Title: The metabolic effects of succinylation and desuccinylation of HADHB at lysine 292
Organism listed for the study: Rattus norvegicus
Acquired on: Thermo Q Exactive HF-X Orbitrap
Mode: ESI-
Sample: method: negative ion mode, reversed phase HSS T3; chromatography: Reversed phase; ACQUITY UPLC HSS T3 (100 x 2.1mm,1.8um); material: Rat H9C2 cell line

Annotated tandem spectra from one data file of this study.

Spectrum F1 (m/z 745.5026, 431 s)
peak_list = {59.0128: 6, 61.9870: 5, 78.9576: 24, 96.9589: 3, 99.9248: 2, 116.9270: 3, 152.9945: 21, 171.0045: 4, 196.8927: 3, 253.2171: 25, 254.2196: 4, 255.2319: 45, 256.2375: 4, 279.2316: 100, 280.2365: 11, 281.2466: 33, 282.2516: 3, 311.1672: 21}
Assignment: phosphatidylglycerol (or its isomer BMP); PG 34:2; C40H75O10P; [M-H]-.
Annotated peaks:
- 59.0128 = C2H3O2-
- 78.9576 = O3P-
- 152.9945 = C3H6O5P-
- 171.0045 = C3H8O6P-
- 255.2319 = C16H31O2-
- 279.2316 = C18H31O2-
- 281.2466 = C18H33O2-

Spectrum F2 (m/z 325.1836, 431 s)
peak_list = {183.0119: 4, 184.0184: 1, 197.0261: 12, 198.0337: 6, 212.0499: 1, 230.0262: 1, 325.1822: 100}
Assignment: C18H29O3S-; most likely C18H30O3S as [M-H]-. No structure assigned. Class: Benzene and substituted derivatives.
Chance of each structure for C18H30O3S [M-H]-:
- 4-dodecan-3-ylbenzenesulfonic acid, CCCCCCCCCC(CC)c1ccc(S(=O)(=O)O)cc1, p=0.28
- not listed, p=0.72
Annotated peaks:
- 197.0261 = C9H9O3S-
- 198.0337 = C9H10O3S-•
- 325.1822 = precursor

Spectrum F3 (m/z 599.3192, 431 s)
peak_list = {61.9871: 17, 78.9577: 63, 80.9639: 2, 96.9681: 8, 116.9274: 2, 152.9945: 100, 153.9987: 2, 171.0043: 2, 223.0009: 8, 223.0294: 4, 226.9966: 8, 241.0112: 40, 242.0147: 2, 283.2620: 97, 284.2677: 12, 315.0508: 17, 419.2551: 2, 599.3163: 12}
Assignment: lysophosphatidylinositol; LPI 18:0; C27H53O12P; [M-H]-. Branching and the place of the chain on the backbone are not determined.
Annotated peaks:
- 78.9577 = O3P-
- 96.9681 = H2O4P-
- 152.9945 = C3H6O5P-
- 283.2620 = C18H35O2-
- 599.3163 = precursor

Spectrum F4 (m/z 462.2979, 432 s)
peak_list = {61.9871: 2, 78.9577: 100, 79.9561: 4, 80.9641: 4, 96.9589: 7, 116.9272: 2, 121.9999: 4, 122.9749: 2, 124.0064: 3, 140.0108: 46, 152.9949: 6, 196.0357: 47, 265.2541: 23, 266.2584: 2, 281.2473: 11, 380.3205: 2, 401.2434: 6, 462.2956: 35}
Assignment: The ion is C23H45NO6P-. Class: Glycerophospholipids.
Annotated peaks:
- 78.9577 = O3P-
- 121.9999 = C2H5NO3P-
- 140.0108 = C2H7NO4P-
- 152.9949 = C3H6O5P-
- 196.0357 = C5H11NO5P-
- 281.2473 = C18H33O2-
- 401.2434 = C21H38O5P-
- 462.2956 = precursor

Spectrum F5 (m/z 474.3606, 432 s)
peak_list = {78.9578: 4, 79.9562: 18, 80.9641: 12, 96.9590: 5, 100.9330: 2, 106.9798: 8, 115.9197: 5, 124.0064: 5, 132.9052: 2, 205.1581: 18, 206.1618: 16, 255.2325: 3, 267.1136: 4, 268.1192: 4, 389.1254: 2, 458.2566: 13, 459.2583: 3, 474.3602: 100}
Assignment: C26H52NO4S-; most likely C26H53NO4S as [M-H]-. No structure assigned. Class: Fatty Acyls.
Chance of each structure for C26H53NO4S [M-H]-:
- N-tetracosanoyl-taurine, CCCCCCCCCCCCCCCCCCCCCCCC(=O)NCCS(=O)(=O)O, p=0.43
- not listed, p=0.57
Annotated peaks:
- 80.9641 = HO3S-
- 96.9590 = HO4S-
- 106.9798 = C2H3O3S-
- 124.0064 = C2H6NO3S-
- 205.1581 = C14H21O-
- 474.3602 = precursor
